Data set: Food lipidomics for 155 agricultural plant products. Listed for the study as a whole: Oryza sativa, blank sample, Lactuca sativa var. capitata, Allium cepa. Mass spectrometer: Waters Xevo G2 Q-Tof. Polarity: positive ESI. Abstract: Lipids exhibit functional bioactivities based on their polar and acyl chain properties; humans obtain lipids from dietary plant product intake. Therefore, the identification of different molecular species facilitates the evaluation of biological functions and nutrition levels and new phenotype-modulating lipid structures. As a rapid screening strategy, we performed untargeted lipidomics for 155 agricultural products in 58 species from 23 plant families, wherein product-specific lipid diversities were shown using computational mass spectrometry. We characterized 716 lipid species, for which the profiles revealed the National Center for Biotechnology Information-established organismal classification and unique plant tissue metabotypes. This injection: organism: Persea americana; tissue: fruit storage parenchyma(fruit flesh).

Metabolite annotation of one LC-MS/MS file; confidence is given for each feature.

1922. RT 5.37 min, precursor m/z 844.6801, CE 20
> 184.094 4
> 250.254 6 [C17H32N+]
> 262.207 7
> 262.251 21
> 263.237 6 [C18H31O+]
> 280.264 21 [C18H34NO+]
> 298.274 14 [C18H36NO2+]
> 384.383 6 [C24H50NO2+]
> 646.578 7
> 646.606 20 [C46H78O+•]
> 647.609 5
> 661.624 6 [C47H81O+]
> 664.619 85 [C46H80O2+•]
> 665.620 50 [C46H81O2+]
> 682.631 100 [C42H84NO5+]
> 683.632 55 [C46H83O3+]
> 684.638 12
Result: C48H94NO10+; most likely C48H93NO10 as [M+H]+. No structure assigned.

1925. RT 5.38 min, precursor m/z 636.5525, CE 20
> 107.087 10
> 109.104 10
> 121.099 9
> 123.117 4
> 135.122 4
> 149.136 5
> 263.236 4 [C18H31O+]
> 337.273 36 [C21H37O3+]
> 338.278 5
> 339.289 53 [C21H39O3+]
> 340.293 10
> 341.296 5
> 341.315 4
> 601.518 100 [C39H69O4+ (H2O + NH3 lost)]
> 602.497 11
> 602.525 43 [C39H70O4+•]
> 603.518 9
Result: Fragments are those of a diacylglycerol. Mass fits DG 18:1_18:2, C39H70O5, as [M+NH4]+.

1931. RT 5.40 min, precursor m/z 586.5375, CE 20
> 109.101 5 [C8H13+]
> 123.117 4
> 313.272 100 [C19H37O3+]
> 314.276 20
> 551.500 32 [C35H67O4+ (H2O + NH3 lost)]
> 552.501 14
Result: Lipid: DG 16:0_16:0 (C35H68O5, [M+NH4]+).

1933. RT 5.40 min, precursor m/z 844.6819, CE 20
> 262.251 15 [C18H32N+]
> 280.267 13
> 281.269 5
> 298.276 7 [C18H36NO2+]
> 324.248 10
> 646.614 10 [C42H80NO3+]
> 647.602 8
> 664.618 84 [C46H80O2+•]
> 665.624 31
> 666.562 7
> 666.623 7
> 682.631 100 [C42H84NO5+]
> 683.609 12
> 683.640 31
> 684.642 7
Result: C48H94NO10+; most likely C48H93NO10 as [M+H]+. No structure assigned.

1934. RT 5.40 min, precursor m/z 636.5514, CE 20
> 109.102 12 [C8H13+]
> 111.117 10 [C8H15+]
> 121.104 12
> 135.116 8
> 263.239 8 [C18H31O+]
> 335.260 6 [C21H35O3+]
> 337.272 29 [C21H37O3+]
> 338.274 14
> 339.286 51
> 339.312 16
> 340.282 27
> 341.295 6
> 561.518 5
> 601.519 100 [C39H69O4+ (H2O + NH3 lost)]
> 602.527 39 [C39H70O4+•]
> 603.522 7
> 619.534 4
Result: C39H74NO5+; most likely C39H70O5 as [M+NH4]+. No structure assigned. Class: Glycerolipids.

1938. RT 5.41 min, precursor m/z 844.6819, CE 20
> 245.224 5
> 262.252 23 [C18H32N+]
> 263.231 4
> 263.266 4
> 280.257 23
> 280.273 5
> 298.272 9
> 426.383 5
> 646.593 9
> 646.623 7
> 664.622 92 [C42H82NO4+]
> 665.627 37
> 666.596 6
> 666.652 8 [C46H84NO+]
> 682.635 100 [C42H84NO5+]
> 683.634 49 [C46H83O3+]
> 684.628 6 [C45H82NO3+]
> 684.662 4
Result: C48H94NO10+; most likely C48H93NO10 as [M+H]+. No structure assigned. Class: Sphingolipids.

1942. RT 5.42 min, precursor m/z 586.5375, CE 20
> 109.102 4 [C8H13+]
> 313.274 100 [C19H37O3+]
> 314.277 21
> 551.498 36
> 552.508 11
Result: Fragments are those of a diacylglycerol. Mass fits DG 16:0_16:0, C35H68O5, as [M+NH4]+.

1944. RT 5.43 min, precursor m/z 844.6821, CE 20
> 262.241 8
> 262.260 9
> 263.246 6
> 280.260 29
> 281.268 5
> 298.270 5
> 384.367 5
> 646.629 13 [C46H80N+]
> 647.620 9
> 664.618 94 [C46H80O2+•]
> 665.582 19
> 665.624 35
> 666.622 6 [C45H80NO2+]
> 682.592 21 [C45H78O4+•]
> 682.635 100 [C42H84NO5+]
> 683.636 58 [C46H83O3+]
> 684.639 14
Result: C48H94NO10+; most likely C48H93NO10 as [M+H]+. No structure assigned.

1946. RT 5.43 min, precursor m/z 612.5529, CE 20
> 109.106 4
> 123.115 7
> 247.249 5
> 265.252 4 [C18H33O+]
> 313.274 91 [C19H37O3+]
> 314.279 15
> 339.289 100 [C21H39O3+]
> 340.294 19
> 577.515 63 [C37H69O4+ (H2O + NH3 lost)]
> 578.501 9
> 578.540 8
Result: Level 3: DG 16:0_18:1 | C37H70O5 | [M+NH4]+.

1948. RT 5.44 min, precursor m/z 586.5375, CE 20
> 239.237 5 [C16H31O+]
> 313.273 100 [C19H37O3+]
> 314.274 18
> 551.501 36 [C35H67O4+ (H2O + NH3 lost)]
> 552.505 14
Result: DG 16:0_16:0, C35H68O5, [M+NH4]+; diacylglycerol by its class-specific fragments.

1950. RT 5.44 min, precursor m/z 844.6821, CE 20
> 262.244 6
> 262.255 14
> 263.243 4
> 280.265 21 [C18H34NO+]
> 298.272 15 [C18H36NO2+]
> 628.622 4 [C39H82NO4+]
> 646.601 14 [C38H80NO6+]
> 647.605 6
> 661.608 6
> 664.623 100 [C42H82NO4+]
> 665.622 38 [C46H81O2+]
> 666.613 11
> 682.598 11 [C41H80NO6+]
> 682.633 83 [C42H84NO5+]
> 683.630 50 [C46H83O3+]
> 684.618 5 [C41H82NO6+]
> 684.655 21 [C42H86NO5+]
Result: C48H94NO10+; most likely C48H93NO10 as [M+H]+. No structure assigned.

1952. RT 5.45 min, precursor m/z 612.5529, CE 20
> 109.102 10 [C8H13+]
> 121.102 7
> 123.117 5
> 239.236 5 [C16H31O+]
> 313.272 100 [C19H37O3+]
> 314.275 22
> 339.288 98 [C21H39O3+]
> 340.292 19
> 577.514 79
> 578.517 29
> 579.527 5
Result: Ion formula C37H74NO5+; adduct and structure open.

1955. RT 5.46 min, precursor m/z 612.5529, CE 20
> 109.102 8 [C8H13+]
> 121.101 6
> 135.117 5
> 239.238 4 [C16H31O+]
> 313.272 100 [C19H37O3+]
> 314.277 21
> 339.288 85 [C21H39O3+]
> 340.289 22
> 577.515 65
> 578.520 28
> 579.523 7
Result: [M+NH4]+ of DG 16:0_18:1, C37H70O5 (rule-based lipid annotation).

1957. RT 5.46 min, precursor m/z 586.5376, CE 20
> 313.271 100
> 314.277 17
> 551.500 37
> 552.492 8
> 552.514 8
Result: Level 3: DG 16:0_16:0 | C35H68O5 | [M+NH4]+.

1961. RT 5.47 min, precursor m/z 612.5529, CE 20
> 109.103 9
> 121.103 5
> 123.120 5
> 135.118 6
> 265.253 4 [C18H33O+]
> 313.273 100 [C19H37O3+]
> 314.276 21
> 339.288 97 [C21H39O3+]
> 340.293 22
> 577.517 65 [C37H69O4+ (H2O + NH3 lost)]
> 578.519 29
> 579.525 7
Result: [M+NH4]+ of DG 16:0_18:1, C37H70O5 (rule-based lipid annotation).

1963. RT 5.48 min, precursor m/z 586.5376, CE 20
> 109.101 9 [C8H13+]
> 239.244 5
> 313.240 7
> 313.273 100 [C19H37O3+]
> 314.277 25
> 551.482 24
> 551.508 42
> 552.504 24
Result: DG 16:0_16:0, C35H68O5, [M+NH4]+; diacylglycerol by its class-specific fragments.

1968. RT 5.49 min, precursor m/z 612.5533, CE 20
> 109.103 8
> 121.103 6
> 123.118 4
> 135.118 6
> 239.238 4 [C16H31O+]
> 265.251 5 [C18H33O+]
> 313.273 100 [C19H37O3+]
> 314.276 22
> 339.289 97 [C21H39O3+]
> 340.291 22
> 577.516 67 [C37H69O4+ (H2O + NH3 lost)]
> 578.520 28
> 579.526 6
Result: diacylglycerol; DG 16:0_18:1; C37H70O5; [M+NH4]+.

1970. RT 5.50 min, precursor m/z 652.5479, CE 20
> 109.104 6
> 111.119 5
> 121.103 10
> 135.118 10
> 149.134 5
> 237.222 7 [C16H29O+]
> 265.254 7 [C18H33O+]
> 353.268 85 [C21H37O4+]
> 354.272 26
> 381.298 100 [C23H41O4+]
> 382.301 26
> 383.306 4
> 575.501 35 [C37H67O4+ (C2H7NO2 lost)]
> 576.500 15 [C36H66NO4+ (C3H8O2 lost)]
Result: C39H74NO6+; most likely C39H70O6 as [M+NH4]+. No structure assigned.

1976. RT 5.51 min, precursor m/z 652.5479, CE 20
> 109.103 8
> 111.118 5 [C8H15+]
> 121.102 9
> 123.119 5
> 135.117 9
> 149.134 5
> 237.223 8 [C16H29O+]
> 265.251 7 [C18H33O+]
> 353.268 84 [C21H37O4+]
> 354.271 21
> 381.298 100 [C23H41O4+]
> 382.301 29
> 575.501 35 [C37H67O4+ (C2H7NO2 lost)]
> 576.502 12
Result: C39H74NO6+; most likely C39H70O6 as [M+NH4]+. No structure assigned. Class: Glycerolipids.

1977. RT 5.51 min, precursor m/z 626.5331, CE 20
> 109.102 5 [C8H13+]
> 123.117 8
> 237.224 6
> 353.271 100 [C21H37O4+]
> 354.259 5
> 354.279 17
> 355.285 95 [C21H39O4+]
> 356.286 14
> 356.305 4
> 549.477 24 [C34H63NO4+•]
> 550.496 10
Result: Ion formula C37H72NO6+; adduct and structure open.
